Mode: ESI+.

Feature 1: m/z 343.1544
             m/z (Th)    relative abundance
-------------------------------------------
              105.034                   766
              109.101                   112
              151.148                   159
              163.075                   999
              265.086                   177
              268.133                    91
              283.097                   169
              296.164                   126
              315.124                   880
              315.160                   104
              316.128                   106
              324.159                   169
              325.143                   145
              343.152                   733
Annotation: Unknown. RT 339 s.

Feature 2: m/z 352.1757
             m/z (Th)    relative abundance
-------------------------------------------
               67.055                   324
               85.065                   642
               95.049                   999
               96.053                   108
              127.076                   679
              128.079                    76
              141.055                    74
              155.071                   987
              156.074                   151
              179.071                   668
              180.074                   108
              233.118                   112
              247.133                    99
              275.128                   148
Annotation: Likely formula C18H22O6 ([M+NH4]+, ion C18H26NO6+). RT 330 s.
Assigned peaks: 67.055: C5H7+ | 85.065: C5H9O+ | 95.049: C6H7O+ | 127.076: C7H11O2+ | 141.055: C7H9O3+ | 155.071: C8H11O3+ | 179.071: C10H11O3+ | 233.118: C14H17O3+ | 247.133: C15H19O3+ | 275.128: C16H19O4+ loss of C2H7NO2

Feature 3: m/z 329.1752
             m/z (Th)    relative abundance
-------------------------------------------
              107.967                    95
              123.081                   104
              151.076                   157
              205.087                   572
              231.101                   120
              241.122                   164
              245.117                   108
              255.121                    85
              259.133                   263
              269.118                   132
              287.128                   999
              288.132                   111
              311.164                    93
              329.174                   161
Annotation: Composition C20H25O4+; not identified further. RT 339 s.
Assigned peaks: 151.076: C9H11O2+ | 205.087: C12H13O3+ | 231.101: C14H15O3+ loss of C6H10O | 241.122: C16H17O2+ loss of C4H8O2 | 245.117: C15H17O3+ loss of C5H8O | 259.133: C16H19O3+ loss of C4H6O | 269.118: C17H17O3+ loss of C3H8O | 287.128: C17H19O4+ loss of C3H6 | 311.164: C20H23O3+ loss of H2O | 329.174: C20H25O4+ (precursor)

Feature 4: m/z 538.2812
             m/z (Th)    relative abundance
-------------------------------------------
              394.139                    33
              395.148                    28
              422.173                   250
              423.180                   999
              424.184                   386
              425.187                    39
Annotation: Not annotated. RT 388 s.

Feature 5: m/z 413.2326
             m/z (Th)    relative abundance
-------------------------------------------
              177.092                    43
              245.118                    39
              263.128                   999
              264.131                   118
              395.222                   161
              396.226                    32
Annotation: Composition C25H33O5+; not identified further. RT 324 s.
Assigned peaks: 177.092: C11H13O2+ | 263.128: C15H19O4+ | 395.222: C25H31O4+ loss of H2O

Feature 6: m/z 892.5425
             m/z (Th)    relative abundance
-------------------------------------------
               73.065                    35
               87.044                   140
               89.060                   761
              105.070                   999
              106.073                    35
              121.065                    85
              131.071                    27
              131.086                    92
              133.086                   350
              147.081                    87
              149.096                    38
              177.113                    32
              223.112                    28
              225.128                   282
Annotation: Likely formula C48H74O14 ([M+NH4]+, ion C48H78NO14+). Class: Benzene and substituted derivatives. RT 361 s.
Candidates for C48H74O14 [M+NH4]+, with the chance of each: CC(c1ccccc1)c1ccc(OCCOCCOCCOCCOCCOCCOCCOCCOCCOCCOCCOCCOCCO)c(C(C)c2ccccc2)c1: 0.30 | other: 0.70
Assigned peaks: 87.044: C4H7O2+ | 105.070: C8H9+ | 121.065: C8H9O+ | 131.086: C10H11+ | 147.081: C10H11O+ | 225.128: C16H17O+

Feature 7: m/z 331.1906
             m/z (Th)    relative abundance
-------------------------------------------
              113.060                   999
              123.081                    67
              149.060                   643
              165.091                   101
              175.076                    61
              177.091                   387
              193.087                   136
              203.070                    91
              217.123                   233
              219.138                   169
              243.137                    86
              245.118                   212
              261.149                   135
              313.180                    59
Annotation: Composition C20H27O4+; not identified further. RT 324 s.
Assigned peaks: 113.060: C6H9O2+ | 149.060: C9H9O2+ | 165.091: C10H13O2+ | 175.076: C11H11O2+ | 177.091: C11H13O2+ | 193.087: C11H13O3+ | 203.070: C12H11O3+ | 217.123: C14H17O2+ | 219.138: C14H19O2+ | 245.118: C15H17O3+ loss of C5H10O | 261.149: C16H21O3+ loss of C4H6O | 313.180: C20H25O3+ loss of H2O

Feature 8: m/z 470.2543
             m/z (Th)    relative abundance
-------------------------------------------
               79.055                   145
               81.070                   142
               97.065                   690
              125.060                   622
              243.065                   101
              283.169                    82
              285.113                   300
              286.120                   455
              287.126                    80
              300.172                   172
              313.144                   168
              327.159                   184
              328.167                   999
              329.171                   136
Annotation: Likely formula C27H32O6 ([M+NH4]+, ion C27H36NO6+). RT 377 s.
Assigned peaks: 79.055: C6H7+ | 81.070: C6H9+ | 97.065: C6H9O+ | 125.060: C7H9O2+ | 243.065: C14H11O4+ | 283.169: C19H23O2+ | 285.113: C17H17O4+ | 286.120: C17H18O4+• | 300.172: C19H24O3+• | 313.144: C19H21O4+ | 327.159: C20H23O4+ | 328.167: C20H24O4+•

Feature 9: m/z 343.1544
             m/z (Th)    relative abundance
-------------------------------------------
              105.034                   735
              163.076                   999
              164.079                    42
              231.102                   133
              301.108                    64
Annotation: Composition C20H23O5+; not identified further. Class: Benzene and substituted derivatives. RT 357 s.
Assigned peaks: 105.034: C7H5O+ | 163.076: C10H11O2+ | 231.102: C14H15O3+ | 301.108: C17H17O5+ loss of C3H6

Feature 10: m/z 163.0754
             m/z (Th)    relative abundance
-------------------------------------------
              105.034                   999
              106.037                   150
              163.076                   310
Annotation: Composition C10H11O2+; not identified further. Possibly formed in the source. RT 359 s.
Assigned peaks: 105.034: C7H5O+ loss of C3H6O | 163.076: C10H11O2+ (precursor)

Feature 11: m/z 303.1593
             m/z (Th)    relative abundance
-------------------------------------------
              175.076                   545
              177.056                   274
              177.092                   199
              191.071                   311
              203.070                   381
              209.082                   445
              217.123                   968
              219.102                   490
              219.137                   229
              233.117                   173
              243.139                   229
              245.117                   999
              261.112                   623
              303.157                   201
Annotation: Composition C18H23O4+; not identified further. RT 323 s.
Assigned peaks: 175.076: C11H11O2+ | 177.056: C10H9O3+ | 177.092: C11H13O2+ | 191.071: C11H11O3+ | 203.070: C12H11O3+ | 209.082: C11H13O4+ loss of C7H10 | 217.123: C14H17O2+ loss of C4H6O2 | 219.102: C13H15O3+ loss of C5H8O | 233.117: C14H17O3+ loss of C4H6O | 243.139: C16H19O2+ loss of C2H4O2 | 245.117: C15H17O3+ loss of C3H6O | 261.112: C15H17O4+ loss of C3H6 | 303.157: C18H23O4+ (precursor)

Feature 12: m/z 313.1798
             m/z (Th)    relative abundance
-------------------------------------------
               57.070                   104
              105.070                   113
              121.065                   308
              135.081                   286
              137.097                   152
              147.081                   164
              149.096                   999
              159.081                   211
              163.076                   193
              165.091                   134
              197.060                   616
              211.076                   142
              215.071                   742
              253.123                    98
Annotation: Composition C20H25O3+; not identified further. RT 386 s.
Assigned peaks: 57.070: C4H9+ | 105.070: C8H9+ | 121.065: C8H9O+ | 135.081: C9H11O+ | 137.097: C9H13O+ | 147.081: C10H11O+ | 149.096: C10H13O+ | 159.081: C11H11O+ | 163.076: C10H11O2+ | 165.091: C10H13O2+ | 197.060: C13H9O2+ | 211.076: C14H11O2+ | 215.071: C13H11O3+ loss of C7H14 | 253.123: C17H17O2+ loss of C3H8O

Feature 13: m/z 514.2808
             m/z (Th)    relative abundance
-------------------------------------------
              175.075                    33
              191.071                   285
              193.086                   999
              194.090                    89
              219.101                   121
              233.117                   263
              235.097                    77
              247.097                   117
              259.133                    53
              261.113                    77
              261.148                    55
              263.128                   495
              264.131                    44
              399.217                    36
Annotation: Unknown. RT 347 s.

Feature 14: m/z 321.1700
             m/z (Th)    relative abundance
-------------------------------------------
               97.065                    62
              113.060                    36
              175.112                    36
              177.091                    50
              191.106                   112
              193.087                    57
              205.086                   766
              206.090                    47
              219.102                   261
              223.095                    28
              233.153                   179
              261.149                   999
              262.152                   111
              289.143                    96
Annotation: Likely formula C18H24O5 ([M+H]+, ion C18H25O5+). RT 326 s.
Assigned peaks: 97.065: C6H9O+ | 177.091: C11H13O2+ | 191.106: C12H15O2+ | 193.087: C11H13O3+ | 205.086: C12H13O3+ | 219.102: C13H15O3+ | 233.153: C15H21O2+ loss of C3H4O3 | 261.149: C16H21O3+ loss of C2H4O2

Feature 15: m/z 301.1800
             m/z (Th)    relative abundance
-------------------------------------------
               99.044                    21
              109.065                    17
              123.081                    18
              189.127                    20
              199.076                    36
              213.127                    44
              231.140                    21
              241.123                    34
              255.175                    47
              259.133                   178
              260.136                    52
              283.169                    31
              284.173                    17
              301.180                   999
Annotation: Composition C19H25O3+; not identified further. Class: Prenol lipids. RT 336 s.
Assigned peaks: 99.044: C5H7O2+ | 109.065: C7H9O+ | 189.127: C13H17O+ | 199.076: C13H11O2+ | 213.127: C15H17O+ loss of C4H8O2 | 241.123: C16H17O2+ loss of C3H8O | 255.175: C18H23O+ loss of CH2O2 | 259.133: C16H19O3+ loss of C3H6 | 301.180: C19H25O3+ (precursor)

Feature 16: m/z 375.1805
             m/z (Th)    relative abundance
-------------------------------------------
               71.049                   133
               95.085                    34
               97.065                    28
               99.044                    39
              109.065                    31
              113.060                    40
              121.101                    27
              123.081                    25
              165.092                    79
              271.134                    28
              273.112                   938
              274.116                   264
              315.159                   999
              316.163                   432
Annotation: Likely formula C21H26O6 ([M+H]+, ion C21H27O6+). RT 328 s.
Assigned peaks: 71.049: C4H7O+ | 113.060: C6H9O2+ | 165.092: C10H13O2+ | 273.112: C16H17O4+ | 315.159: C19H23O4+ loss of C2H4O2

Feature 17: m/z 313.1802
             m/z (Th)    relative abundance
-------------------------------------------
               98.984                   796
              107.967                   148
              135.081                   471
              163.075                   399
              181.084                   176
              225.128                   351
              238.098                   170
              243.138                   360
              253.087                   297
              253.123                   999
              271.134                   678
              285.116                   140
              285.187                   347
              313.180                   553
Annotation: Likely formula C20H24O3 ([M+H]+, ion C20H25O3+). RT 339 s.
Assigned peaks: 135.081: C9H11O+ | 163.075: C10H11O2+ | 225.128: C16H17O+ loss of C4H8O2 | 243.138: C16H19O2+ loss of C4H6O | 253.123: C17H17O2+ loss of C3H8O | 271.134: C17H19O3+ loss of C3H6 | 313.180: C20H25O3+ (precursor)

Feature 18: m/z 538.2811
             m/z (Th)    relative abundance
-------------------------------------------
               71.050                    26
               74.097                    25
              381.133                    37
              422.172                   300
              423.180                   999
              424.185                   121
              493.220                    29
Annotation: Unknown. RT 387 s.

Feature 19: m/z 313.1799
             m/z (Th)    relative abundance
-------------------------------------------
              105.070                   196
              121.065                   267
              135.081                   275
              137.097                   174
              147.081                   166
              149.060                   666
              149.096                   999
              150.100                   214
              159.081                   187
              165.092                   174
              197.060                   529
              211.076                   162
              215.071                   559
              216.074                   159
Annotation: Likely formula C20H24O3 ([M+H]+, ion C20H25O3+). RT 387 s.
Assigned peaks: 105.070: C8H9+ | 121.065: C8H9O+ | 135.081: C9H11O+ | 137.097: C9H13O+ | 147.081: C10H11O+ | 149.060: C9H9O2+ | 149.096: C10H13O+ | 159.081: C11H11O+ | 165.092: C10H13O2+ | 197.060: C13H9O2+ | 211.076: C14H11O2+ | 215.071: C13H11O3+ loss of C7H14

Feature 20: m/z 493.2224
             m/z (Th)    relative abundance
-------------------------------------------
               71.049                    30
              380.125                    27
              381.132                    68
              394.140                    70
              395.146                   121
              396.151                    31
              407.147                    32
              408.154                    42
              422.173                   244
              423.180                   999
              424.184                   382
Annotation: Not annotated. RT 388 s.

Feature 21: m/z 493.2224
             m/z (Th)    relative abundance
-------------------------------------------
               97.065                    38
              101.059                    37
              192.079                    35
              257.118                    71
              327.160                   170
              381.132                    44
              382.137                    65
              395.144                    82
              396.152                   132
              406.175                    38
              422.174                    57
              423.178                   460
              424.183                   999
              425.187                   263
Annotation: No annotation. RT 389 s.

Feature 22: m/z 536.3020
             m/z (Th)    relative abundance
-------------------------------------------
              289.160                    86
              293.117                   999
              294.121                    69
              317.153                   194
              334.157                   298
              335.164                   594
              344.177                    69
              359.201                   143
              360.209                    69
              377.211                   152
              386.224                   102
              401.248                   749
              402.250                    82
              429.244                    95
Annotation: Unassigned. RT 368 s.

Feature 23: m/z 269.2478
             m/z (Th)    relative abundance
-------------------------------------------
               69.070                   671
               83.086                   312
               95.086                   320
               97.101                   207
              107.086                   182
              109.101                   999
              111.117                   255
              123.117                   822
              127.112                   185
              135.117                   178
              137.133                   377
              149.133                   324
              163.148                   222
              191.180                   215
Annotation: Likely formula C17H32O2 ([M+H]+, ion C17H33O2+). RT 363 s.
Candidates for C17H32O2 [M+H]+, with the chance of each: CC(O)CC1C(C)(O)CCC2C(C)(C)CCCC21C: 0.16 | other: 0.84
Assigned peaks: 69.070: C5H9+ | 83.086: C6H11+ | 95.086: C7H11+ | 97.101: C7H13+ | 107.086: C8H11+ | 109.101: C8H13+ | 111.117: C8H15+ | 123.117: C9H15+ | 127.112: C8H15O+ | 135.117: C10H15+ | 137.133: C10H17+ | 191.180: C14H23+ loss of C3H10O2

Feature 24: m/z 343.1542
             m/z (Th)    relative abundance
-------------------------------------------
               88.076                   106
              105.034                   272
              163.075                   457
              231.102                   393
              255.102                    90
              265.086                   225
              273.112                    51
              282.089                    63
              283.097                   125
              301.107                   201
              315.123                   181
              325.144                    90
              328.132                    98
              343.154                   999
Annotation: Composition C20H23O5+; not identified further. RT 346 s.
Assigned peaks: 105.034: C7H5O+ | 163.075: C10H11O2+ | 231.102: C14H15O3+ | 255.102: C16H15O3+ loss of C4H8O2 | 265.086: C17H13O3+ loss of C3H10O2 | 273.112: C16H17O4+ loss of C4H6O | 282.089: C17H14O4+• | 283.097: C17H15O4+ loss of C3H8O | 301.107: C17H17O5+ loss of C3H6 | 315.123: C18H19O5+ loss of C2H4 | 325.144: C20H21O4+ loss of H2O | 328.132: C19H20O5+• | 343.154: C20H23O5+ (precursor)

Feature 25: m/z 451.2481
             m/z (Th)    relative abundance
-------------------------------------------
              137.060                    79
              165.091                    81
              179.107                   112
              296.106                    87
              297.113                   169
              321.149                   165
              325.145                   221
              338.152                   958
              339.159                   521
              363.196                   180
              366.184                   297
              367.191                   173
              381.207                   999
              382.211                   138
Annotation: Tentative composition C28H35O5+. This ion alone may not settle the call. RT 344 s.
Assigned peaks: 137.060: C8H9O2+ | 165.091: C10H13O2+ | 179.107: C11H15O2+ | 297.113: C18H17O4+ | 321.149: C21H21O3+ | 325.145: C20H21O4+ | 338.152: C21H22O4+• | 339.159: C21H23O4+ | 363.196: C24H27O3+ loss of C4H8O2 | 366.184: C23H26O4+• | 367.191: C23H27O4+ loss of C5H8O | 381.207: C24H29O4+ loss of C4H6O

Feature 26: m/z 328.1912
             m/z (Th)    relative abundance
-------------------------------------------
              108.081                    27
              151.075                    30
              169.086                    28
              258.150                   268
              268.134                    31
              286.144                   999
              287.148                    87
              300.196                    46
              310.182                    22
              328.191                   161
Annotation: Composition C20H26NO3+; not identified further. RT 327 s.
Assigned peaks: 258.150: C16H20NO2+ loss of C4H6O | 286.144: C17H20NO3+ loss of C3H6 | 300.196: C19H26NO2+ loss of CO | 328.191: C20H26NO3+ (precursor)

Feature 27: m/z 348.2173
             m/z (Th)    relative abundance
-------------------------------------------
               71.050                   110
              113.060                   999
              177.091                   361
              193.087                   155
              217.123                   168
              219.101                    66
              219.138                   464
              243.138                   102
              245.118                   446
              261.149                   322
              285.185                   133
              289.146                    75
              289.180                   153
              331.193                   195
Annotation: Likely formula C20H26O4 ([M+NH4]+, ion C20H30NO4+). RT 324 s.
Assigned peaks: 71.050: C4H7O+ | 113.060: C6H9O2+ | 177.091: C11H13O2+ | 193.087: C11H13O3+ | 217.123: C14H17O2+ | 219.101: C13H15O3+ | 219.138: C14H19O2+ | 243.138: C16H19O2+ | 245.118: C15H17O3+ | 261.149: C16H21O3+ loss of C4H9NO | 285.185: C19H25O2+ loss of CH5NO2 | 289.180: C18H25O3+ loss of C2H5NO

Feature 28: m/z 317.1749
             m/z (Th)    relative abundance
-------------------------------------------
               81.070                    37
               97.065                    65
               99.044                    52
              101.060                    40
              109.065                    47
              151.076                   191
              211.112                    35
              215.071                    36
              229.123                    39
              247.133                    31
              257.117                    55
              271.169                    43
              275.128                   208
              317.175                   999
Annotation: Composition C19H25O4+; not identified further. RT 326 s.
Assigned peaks: 81.070: C6H9+ | 97.065: C6H9O+ | 99.044: C5H7O2+ | 101.060: C5H9O2+ | 109.065: C7H9O+ | 151.076: C9H11O2+ | 211.112: C15H15O+ | 215.071: C13H11O3+ | 229.123: C15H17O2+ loss of C4H8O2 | 247.133: C15H19O3+ loss of C4H6O | 257.117: C16H17O3+ loss of C3H8O | 271.169: C18H23O2+ loss of CH2O2 | 275.128: C16H19O4+ loss of C3H6 | 317.175: C19H25O4+ (precursor)

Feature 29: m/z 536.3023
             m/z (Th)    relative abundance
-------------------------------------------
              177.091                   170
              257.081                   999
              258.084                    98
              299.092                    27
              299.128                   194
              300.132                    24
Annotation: Not annotated. RT 346 s.

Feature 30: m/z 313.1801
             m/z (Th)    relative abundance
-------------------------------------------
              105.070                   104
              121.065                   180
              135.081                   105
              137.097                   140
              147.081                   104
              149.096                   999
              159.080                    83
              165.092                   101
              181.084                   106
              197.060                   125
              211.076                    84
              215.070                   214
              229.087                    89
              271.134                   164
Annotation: Likely formula C20H24O3 ([M+H]+, ion C20H25O3+). RT 391 s.
Assigned peaks: 105.070: C8H9+ | 121.065: C8H9O+ | 135.081: C9H11O+ | 137.097: C9H13O+ | 147.081: C10H11O+ | 149.096: C10H13O+ | 159.080: C11H11O+ | 165.092: C10H13O2+ | 197.060: C13H9O2+ | 211.076: C14H11O2+ | 229.087: C14H13O3+ loss of C6H12 | 271.134: C17H19O3+ loss of C3H6

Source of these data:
Organism or sample type: Homo sapiens
Instrument: Q Exactive
Preparation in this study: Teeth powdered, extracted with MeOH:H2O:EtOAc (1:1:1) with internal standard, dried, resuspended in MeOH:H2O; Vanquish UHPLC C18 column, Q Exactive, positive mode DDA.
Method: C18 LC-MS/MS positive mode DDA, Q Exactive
Treatment: peroxymonosulfate bleaching
Material: tooth crown (enamel and dentin)
Dataset: phase 3 300 human teeth samples
